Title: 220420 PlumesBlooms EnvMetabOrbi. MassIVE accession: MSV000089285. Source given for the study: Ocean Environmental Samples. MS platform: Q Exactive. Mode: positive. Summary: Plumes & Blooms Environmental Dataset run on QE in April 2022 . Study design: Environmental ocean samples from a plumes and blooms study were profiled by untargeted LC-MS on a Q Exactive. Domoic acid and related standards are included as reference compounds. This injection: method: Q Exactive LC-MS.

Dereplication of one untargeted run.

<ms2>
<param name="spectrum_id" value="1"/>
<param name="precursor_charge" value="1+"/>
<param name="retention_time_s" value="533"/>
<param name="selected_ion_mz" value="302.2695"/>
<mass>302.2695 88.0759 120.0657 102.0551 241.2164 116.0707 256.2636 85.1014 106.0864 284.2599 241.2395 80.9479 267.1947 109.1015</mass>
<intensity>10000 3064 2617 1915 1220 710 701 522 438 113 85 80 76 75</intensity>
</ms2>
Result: Likely formula C17H35NO3 ([M+H]+, ion C17H36NO3+).
Chance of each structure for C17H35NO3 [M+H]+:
- 0.15 CCCCCCCCCCCCCNC(C(=O)O)C(C)O
- 0.06 N,N-bis(2-hydroxyethyl)tridecanamide, CCCCCCCCCCCCC(=O)N(CCO)CCO
- 0.79 something else
Peak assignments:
- 85.1014 C6H13+
- 88.0759 C4H10NO+
- 102.0551 C4H8NO2+
- 106.0864 C4H12NO2+
- 116.0707 C5H10NO2+
- 120.0657 C4H10NO3+
- 241.2164 C15H29O2+ (C2H7NO lost)
- 256.2636 C16H34NO+ (CH2O2 lost)
- 302.2695 precursor

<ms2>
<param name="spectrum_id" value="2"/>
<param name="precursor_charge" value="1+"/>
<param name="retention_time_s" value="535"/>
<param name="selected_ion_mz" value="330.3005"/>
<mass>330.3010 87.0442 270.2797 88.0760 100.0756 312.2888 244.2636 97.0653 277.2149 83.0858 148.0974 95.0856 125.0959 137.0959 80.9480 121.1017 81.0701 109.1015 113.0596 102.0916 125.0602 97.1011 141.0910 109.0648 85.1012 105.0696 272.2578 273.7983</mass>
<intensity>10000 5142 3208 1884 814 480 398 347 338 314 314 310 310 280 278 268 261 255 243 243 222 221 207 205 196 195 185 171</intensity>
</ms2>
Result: Ion formula C19H40NO3+; adduct and structure open.
Chance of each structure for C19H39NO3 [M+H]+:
- 0.14 CCCCCCCCCCCCCN(CCO)CCOC(C)=O (in silico)
- 0.86 something else
Peak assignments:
- 81.0701 C6H9+
- 83.0858 C6H11+
- 87.0442 C4H7O2+
- 88.0760 C4H10NO+
- 95.0856 C7H11+
- 97.0653 C6H9O+
- 97.1011 C7H13+
- 100.0756 C5H10NO+
- 102.0916 C5H12NO+
- 109.1015 C8H13+
- 113.0596 C6H9O2+
- 121.1017 C9H13+
- 125.0602 C7H9O2+
- 125.0959 C8H13O+
- 137.0959 C9H13O+
- 141.0910 C8H13O2+
- 148.0974 C6H14NO3+
- 244.2636 C15H34NO+ (C4H6O2 lost)
- 270.2797 C17H36NO+ (C2H4O2 lost)
- 330.3010 precursor

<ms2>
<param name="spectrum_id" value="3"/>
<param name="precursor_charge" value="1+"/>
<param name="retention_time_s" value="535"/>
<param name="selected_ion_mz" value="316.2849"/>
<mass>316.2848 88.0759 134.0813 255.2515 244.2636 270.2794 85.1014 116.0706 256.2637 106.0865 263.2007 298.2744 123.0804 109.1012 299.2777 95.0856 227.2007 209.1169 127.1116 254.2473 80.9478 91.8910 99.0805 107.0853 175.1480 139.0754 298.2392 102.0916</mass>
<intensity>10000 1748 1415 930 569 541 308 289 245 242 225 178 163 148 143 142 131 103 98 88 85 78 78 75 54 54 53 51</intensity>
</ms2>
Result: Ion formula C18H38NO3+; adduct and structure open.
Peak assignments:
- 85.1014 C6H13+
- 88.0759 C4H10NO+
- 95.0856 C7H11+
- 99.0805 C6H11O+
- 106.0865 C4H12NO2+
- 107.0853 C8H11+
- 109.1012 C8H13+
- 116.0706 C5H10NO2+
- 127.1116 C8H15O+
- 134.0813 C5H12NO3+
- 227.2007 C14H27O2+ (C4H11NO lost)
- 244.2636 C15H34NO+ (C3H4O2 lost)
- 254.2473 C16H32NO+ (C2H6O2 lost)
- 256.2637 C16H34NO+ (C2H4O2 lost)
- 270.2794 C17H36NO+ (CH2O2 lost)
- 298.2744 C18H36NO2+ (H2O lost)
- 316.2848 precursor

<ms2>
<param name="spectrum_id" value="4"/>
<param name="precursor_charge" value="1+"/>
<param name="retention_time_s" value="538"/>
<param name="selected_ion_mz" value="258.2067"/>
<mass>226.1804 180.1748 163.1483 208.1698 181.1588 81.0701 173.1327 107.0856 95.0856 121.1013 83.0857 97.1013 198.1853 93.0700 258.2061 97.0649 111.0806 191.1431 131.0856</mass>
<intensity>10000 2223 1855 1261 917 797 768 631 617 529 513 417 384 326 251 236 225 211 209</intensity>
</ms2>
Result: Ion formula C14H28NO3+; adduct and structure open.
Peak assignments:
- 81.0701 C6H9+
- 83.0857 C6H11+
- 95.0856 C7H11+
- 97.1013 C7H13+
- 107.0856 C8H11+
- 121.1013 C9H13+
- 163.1483 C12H19+ (C2H9NO3 lost)
- 173.1327 C13H17+ (CH11NO3 lost)
- 180.1748 C12H22N+ (C2H6O3 lost)
- 181.1588 C12H21O+ (C2H7NO2 lost)
- 208.1698 C13H22NO+ (CH6O2 lost)
- 226.1804 C13H24NO2+ (CH4O lost)
- 258.2061 precursor

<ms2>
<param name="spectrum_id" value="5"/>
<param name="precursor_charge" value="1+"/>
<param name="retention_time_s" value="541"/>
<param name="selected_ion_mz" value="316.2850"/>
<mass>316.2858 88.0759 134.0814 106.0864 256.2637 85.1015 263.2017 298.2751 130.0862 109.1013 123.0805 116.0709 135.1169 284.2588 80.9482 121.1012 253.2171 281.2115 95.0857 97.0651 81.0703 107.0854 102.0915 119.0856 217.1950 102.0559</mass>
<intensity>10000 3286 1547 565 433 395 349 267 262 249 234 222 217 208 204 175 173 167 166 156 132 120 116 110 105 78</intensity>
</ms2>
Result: Ion formula C18H38NO3+; adduct and structure open.
Peak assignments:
- 81.0703 C6H9+
- 85.1015 C6H13+
- 88.0759 C4H10NO+
- 95.0857 C7H11+
- 97.0651 C6H9O+
- 106.0864 C4H12NO2+
- 109.1013 C8H13+
- 116.0709 C5H10NO2+
- 121.1012 C9H13+
- 130.0862 C6H12NO2+
- 134.0814 C5H12NO3+
- 135.1169 C10H15+
- 253.2171 C16H29O2+ (C2H9NO lost)
- 256.2637 C16H34NO+ (C2H4O2 lost)
- 284.2588 C17H34NO2+ (CH4O lost)
- 298.2751 C18H36NO2+ (H2O lost)
- 316.2858 precursor

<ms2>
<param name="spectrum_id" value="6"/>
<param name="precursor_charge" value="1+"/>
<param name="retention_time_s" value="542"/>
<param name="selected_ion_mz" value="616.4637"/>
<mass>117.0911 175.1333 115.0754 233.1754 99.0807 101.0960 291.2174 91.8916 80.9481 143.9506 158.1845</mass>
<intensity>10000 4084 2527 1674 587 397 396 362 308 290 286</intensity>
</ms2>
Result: PPG (10), CC(O)COC(C)COC(C)COC(C)COC(C)COC(C)COC(C)COC(C)COC(C)COC(C)CO or a close isomer (C30H62O11, [M+NH4]+). Likely class: Organooxygen compounds.
Chance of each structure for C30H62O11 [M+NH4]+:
- 0.48 PPG (10), CC(O)COC(C)COC(C)COC(C)COC(C)COC(C)COC(C)COC(C)COC(C)COC(C)CO
- 0.10 CC(O)COC(C)COC(C)COC(C)COC(C)COCC(C)OCC(C)OCC(C)OCC(C)OCC(C)O
- 0.42 something else
Peak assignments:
- 99.0807 C6H11O+
- 115.0754 C6H11O2+
- 117.0911 C6H13O2+
- 175.1333 C9H19O3+
- 233.1754 C12H25O4+

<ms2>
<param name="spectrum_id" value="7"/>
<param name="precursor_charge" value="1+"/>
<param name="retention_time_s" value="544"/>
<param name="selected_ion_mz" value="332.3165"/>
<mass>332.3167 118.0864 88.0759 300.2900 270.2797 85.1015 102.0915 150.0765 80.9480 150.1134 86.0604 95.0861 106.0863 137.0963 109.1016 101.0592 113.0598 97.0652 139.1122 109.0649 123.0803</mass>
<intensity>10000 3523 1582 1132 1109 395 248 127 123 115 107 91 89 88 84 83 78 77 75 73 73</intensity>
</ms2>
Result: Ion formula C19H42NO3+; adduct and structure open.
Peak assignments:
- 85.1015 C6H13+
- 88.0759 C4H10NO+
- 102.0915 C5H12NO+
- 118.0864 C5H12NO2+
- 270.2797 C17H36NO+ (C2H6O2 lost)
- 300.2900 C18H38NO2+ (CH4O lost)
- 332.3167 precursor

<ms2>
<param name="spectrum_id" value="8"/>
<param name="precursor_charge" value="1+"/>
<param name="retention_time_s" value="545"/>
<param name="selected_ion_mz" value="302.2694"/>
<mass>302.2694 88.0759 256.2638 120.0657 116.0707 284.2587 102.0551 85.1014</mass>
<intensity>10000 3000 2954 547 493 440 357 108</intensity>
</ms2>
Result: Likely formula C17H35NO3 ([M+H]+, ion C17H36NO3+). Likely class: Carboxylic acids and derivatives.
Peak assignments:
- 88.0759 C4H10NO+
- 102.0551 C4H8NO2+
- 116.0707 C5H10NO2+
- 120.0657 C4H10NO3+
- 256.2638 C16H34NO+ (CH2O2 lost)
- 284.2587 C17H34NO2+ (H2O lost)
- 302.2694 precursor

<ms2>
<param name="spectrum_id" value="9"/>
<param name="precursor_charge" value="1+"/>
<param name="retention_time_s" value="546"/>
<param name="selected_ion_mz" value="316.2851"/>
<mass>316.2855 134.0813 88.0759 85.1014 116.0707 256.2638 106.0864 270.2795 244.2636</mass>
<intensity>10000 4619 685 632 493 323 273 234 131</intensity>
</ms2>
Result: Ion formula C18H38NO3+; adduct and structure open.
Peak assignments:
- 85.1014 C6H13+
- 88.0759 C4H10NO+
- 106.0864 C4H12NO2+
- 116.0707 C5H10NO2+
- 134.0813 C5H12NO3+
- 256.2638 C16H34NO+ (C2H4O2 lost)
- 270.2795 C17H36NO+ (CH2O2 lost)
- 316.2855 precursor

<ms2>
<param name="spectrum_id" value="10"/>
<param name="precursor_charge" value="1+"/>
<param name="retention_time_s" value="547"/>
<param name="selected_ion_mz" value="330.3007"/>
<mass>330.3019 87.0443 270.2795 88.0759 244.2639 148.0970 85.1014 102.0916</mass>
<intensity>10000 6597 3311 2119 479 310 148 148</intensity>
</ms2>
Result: Ion formula C19H40NO3+; adduct and structure open.
Chance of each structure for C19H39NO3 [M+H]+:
- 0.14 CCCCCCCCCCCCCN(CCO)CCOC(C)=O (in silico)
- 0.86 something else
Peak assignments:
- 87.0443 C4H7O2+
- 88.0759 C4H10NO+
- 148.0970 C6H14NO3+
- 244.2639 C15H34NO+ (C4H6O2 lost)
- 270.2795 C17H36NO+ (C2H4O2 lost)
- 330.3019 precursor

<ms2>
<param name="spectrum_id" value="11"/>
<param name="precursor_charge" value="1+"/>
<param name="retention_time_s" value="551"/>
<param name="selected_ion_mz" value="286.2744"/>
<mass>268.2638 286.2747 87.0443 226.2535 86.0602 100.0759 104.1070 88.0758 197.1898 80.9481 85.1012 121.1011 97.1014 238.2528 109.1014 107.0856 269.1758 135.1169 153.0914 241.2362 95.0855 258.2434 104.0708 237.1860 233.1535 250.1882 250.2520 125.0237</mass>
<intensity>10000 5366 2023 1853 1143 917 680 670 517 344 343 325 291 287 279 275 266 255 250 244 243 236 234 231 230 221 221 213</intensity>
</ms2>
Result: Ion formula C17H36NO2+; adduct and structure open.
Peak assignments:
- 86.0602 C4H8NO+
- 87.0443 C4H7O2+
- 88.0758 C4H10NO+
- 100.0759 C5H10NO+
- 104.1070 C5H14NO+
- 197.1898 C13H25O+ (C4H11NO lost)
- 226.2535 C15H32N+ (C2H4O2 lost)
- 268.2638 C17H34NO+ (H2O lost)
- 286.2747 precursor

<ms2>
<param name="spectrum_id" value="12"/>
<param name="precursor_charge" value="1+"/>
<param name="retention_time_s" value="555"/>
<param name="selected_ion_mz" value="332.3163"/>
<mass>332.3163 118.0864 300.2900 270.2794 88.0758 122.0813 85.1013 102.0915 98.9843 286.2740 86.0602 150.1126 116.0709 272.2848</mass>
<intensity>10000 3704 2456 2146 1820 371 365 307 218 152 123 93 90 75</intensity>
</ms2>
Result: Ion formula C19H42NO3+; adduct and structure open.
Peak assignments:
- 85.1013 C6H13+
- 88.0758 C4H10NO+
- 102.0915 C5H12NO+
- 118.0864 C5H12NO2+
- 122.0813 C4H12NO3+
- 270.2794 C17H36NO+ (C2H6O2 lost)
- 286.2740 C17H36NO2+ (C2H6O lost)
- 300.2900 C18H38NO2+ (CH4O lost)
- 332.3163 precursor

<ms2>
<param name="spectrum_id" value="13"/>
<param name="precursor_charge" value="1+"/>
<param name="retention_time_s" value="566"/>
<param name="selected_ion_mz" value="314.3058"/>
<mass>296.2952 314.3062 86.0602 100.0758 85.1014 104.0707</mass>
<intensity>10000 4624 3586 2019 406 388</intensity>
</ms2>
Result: Likely formula C19H39NO2 ([M+H]+, ion C19H40NO2+).
Peak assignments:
- 85.1014 C6H13+
- 86.0602 C4H8NO+
- 100.0758 C5H10NO+
- 296.2952 C19H38NO+ (H2O lost)
- 314.3062 precursor

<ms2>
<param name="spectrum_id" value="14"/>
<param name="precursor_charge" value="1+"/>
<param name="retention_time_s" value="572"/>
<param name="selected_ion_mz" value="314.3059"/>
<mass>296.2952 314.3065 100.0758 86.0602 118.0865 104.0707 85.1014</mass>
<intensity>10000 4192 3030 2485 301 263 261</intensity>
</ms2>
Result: Likely formula C19H39NO2 ([M+H]+, ion C19H40NO2+).
Peak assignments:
- 86.0602 C4H8NO+
- 100.0758 C5H10NO+
- 296.2952 C19H38NO+ (H2O lost)
- 314.3065 precursor

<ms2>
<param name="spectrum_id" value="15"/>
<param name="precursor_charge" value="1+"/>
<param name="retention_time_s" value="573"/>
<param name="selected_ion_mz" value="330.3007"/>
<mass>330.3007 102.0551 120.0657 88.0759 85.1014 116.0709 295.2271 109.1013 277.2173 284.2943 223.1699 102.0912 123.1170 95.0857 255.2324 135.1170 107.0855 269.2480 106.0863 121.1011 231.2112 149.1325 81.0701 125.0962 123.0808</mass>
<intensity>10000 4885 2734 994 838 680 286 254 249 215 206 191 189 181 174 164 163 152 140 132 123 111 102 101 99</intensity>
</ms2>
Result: Ion formula C19H40NO3+; adduct and structure open.
Peak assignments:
- 85.1014 C6H13+
- 88.0759 C4H10NO+
- 102.0551 C4H8NO2+
- 109.1013 C8H13+
- 116.0709 C5H10NO2+
- 120.0657 C4H10NO3+
- 284.2943 C18H38NO+ (CH2O2 lost)
- 330.3007 precursor

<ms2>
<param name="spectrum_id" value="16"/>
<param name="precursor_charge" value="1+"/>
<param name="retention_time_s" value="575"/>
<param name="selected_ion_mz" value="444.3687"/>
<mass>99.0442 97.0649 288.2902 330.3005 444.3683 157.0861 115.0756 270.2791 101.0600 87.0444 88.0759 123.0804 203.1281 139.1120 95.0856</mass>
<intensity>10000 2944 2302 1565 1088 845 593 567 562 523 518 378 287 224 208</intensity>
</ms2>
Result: Ion formula probably C25H50NO5+.
Peak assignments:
- 87.0444 C4H7O2+
- 88.0759 C4H10NO+
- 97.0649 C6H9O+
- 99.0442 C5H7O2+
- 101.0600 C5H9O2+
- 115.0756 C6H11O2+
- 157.0861 C8H13O3+
- 270.2791 C17H36NO+
- 288.2902 C17H38NO2+
- 330.3005 C19H40NO3+
- 444.3683 precursor

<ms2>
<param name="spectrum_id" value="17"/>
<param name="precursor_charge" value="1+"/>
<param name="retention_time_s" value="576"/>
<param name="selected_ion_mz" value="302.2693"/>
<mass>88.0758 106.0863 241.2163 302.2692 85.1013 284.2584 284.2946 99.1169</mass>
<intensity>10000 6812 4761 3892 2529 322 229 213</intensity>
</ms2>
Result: Likely formula C17H35NO3 ([M+H]+, ion C17H36NO3+).
Chance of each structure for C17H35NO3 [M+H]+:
- 0.48 N,N-bis(2-hydroxyethyl)tridecanamide, CCCCCCCCCCCCC(=O)N(CCO)CCO
- 0.06 2-(2-hydroxyethylamino)ethyl tridecanoate, CCCCCCCCCCCCC(=O)OCCNCCO
- 0.46 something else
Peak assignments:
- 85.1013 C6H13+
- 88.0758 C4H10NO+
- 106.0863 C4H12NO2+
- 241.2163 C15H29O2+ (C2H7NO lost)
- 302.2692 precursor

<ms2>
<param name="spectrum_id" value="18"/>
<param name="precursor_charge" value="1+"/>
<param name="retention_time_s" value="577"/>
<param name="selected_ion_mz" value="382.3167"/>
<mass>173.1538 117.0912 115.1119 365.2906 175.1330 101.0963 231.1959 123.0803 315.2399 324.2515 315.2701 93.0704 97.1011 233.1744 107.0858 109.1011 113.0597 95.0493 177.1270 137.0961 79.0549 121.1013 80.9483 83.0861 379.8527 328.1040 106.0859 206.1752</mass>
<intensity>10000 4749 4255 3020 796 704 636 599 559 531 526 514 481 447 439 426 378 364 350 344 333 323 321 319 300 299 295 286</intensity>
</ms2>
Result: Likely formula C19H40O6 ([M+NH4]+, ion C19H44NO6+).
Chance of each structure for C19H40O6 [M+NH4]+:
- 0.47 5,8,11,14-tetramethyl-4,7,10,13,16-pentaoxaicosan-2-ol, CCCCOCC(C)OCC(C)OCC(C)OCC(C)OCC(C)O
- 0.11 CCCCOC(C)COC(C)COC(C)COC(C)COC(C)CO
- 0.09 CC(C)COC(C)COC(C)COC(C)COC(C)COC(C)CO
- 0.33 something else
Peak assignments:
- 93.0704 C7H9+
- 97.1011 C7H13+
- 101.0963 C6H13O+
- 107.0858 C8H11+
- 109.1011 C8H13+
- 115.1119 C7H15O+
- 117.0912 C6H13O2+
- 173.1538 C10H21O2+
- 175.1330 C9H19O3+
- 365.2906 C19H41O6+ (NH3 lost)

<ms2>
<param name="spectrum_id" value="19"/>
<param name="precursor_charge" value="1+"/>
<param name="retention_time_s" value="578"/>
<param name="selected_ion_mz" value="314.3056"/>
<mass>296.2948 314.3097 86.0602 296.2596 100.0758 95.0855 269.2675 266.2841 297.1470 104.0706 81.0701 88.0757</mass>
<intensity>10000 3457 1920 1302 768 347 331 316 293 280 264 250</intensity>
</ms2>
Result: Likely formula C19H39NO2 ([M+H]+, ion C19H40NO2+).
Peak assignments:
- 86.0602 C4H8NO+
- 100.0758 C5H10NO+
- 296.2948 C19H38NO+ (H2O lost)

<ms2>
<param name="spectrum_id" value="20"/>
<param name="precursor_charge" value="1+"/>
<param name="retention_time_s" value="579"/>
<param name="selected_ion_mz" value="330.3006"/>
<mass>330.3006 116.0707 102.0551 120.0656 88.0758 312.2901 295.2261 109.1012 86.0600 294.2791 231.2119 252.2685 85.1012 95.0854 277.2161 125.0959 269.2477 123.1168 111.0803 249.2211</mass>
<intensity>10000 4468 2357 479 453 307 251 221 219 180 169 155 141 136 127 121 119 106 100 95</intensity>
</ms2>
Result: Ion formula C19H40NO3+; adduct and structure open.
Peak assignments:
- 86.0600 C4H8NO+
- 88.0758 C4H10NO+
- 102.0551 C4H8NO2+
- 109.1012 C8H13+
- 116.0707 C5H10NO2+
- 120.0656 C4H10NO3+
- 294.2791 C19H36NO+ (2 H2O lost)
- 312.2901 C19H38NO2+ (H2O lost)
- 330.3006 precursor

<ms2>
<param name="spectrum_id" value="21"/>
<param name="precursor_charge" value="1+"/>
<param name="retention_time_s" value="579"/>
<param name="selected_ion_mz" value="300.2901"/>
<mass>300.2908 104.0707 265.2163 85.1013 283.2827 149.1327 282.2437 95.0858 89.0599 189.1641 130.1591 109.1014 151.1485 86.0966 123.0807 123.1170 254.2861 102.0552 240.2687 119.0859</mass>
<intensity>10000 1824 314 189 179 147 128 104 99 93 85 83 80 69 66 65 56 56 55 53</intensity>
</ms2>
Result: Ion formula C18H38NO2+; adduct and structure open.
Peak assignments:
- 85.1013 C6H13+
- 95.0858 C7H11+
- 104.0707 C4H10NO2+
- 109.1014 C8H13+
- 130.1591 C8H20N+
- 149.1327 C11H17+
- 151.1485 C11H19+
- 300.2908 precursor

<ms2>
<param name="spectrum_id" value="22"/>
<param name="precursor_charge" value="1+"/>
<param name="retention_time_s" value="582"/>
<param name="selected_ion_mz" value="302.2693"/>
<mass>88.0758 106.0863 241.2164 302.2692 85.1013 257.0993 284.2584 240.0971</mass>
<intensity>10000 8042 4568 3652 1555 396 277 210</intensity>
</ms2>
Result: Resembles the [M+H]+ spectrum of Lauryl diethanolamide (CCCCCCCCCCCC(=O)N(CCO)CCO, m/z 288.2533); the precursor differs by +CH2. 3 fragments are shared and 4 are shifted. Formula C17H35NO3, [M+H]+. Most simply one more CH2 (methylated form or homolog), position undetermined. The formula is firmer than the structure.
Peak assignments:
- 85.1013 C6H13+
- 88.0758 C4H10NO+
- 106.0863 C4H12NO2+
- 241.2164 C15H29O2+ (C2H7NO lost)
- 284.2584 C17H34NO2+ (H2O lost)
- 302.2692 precursor
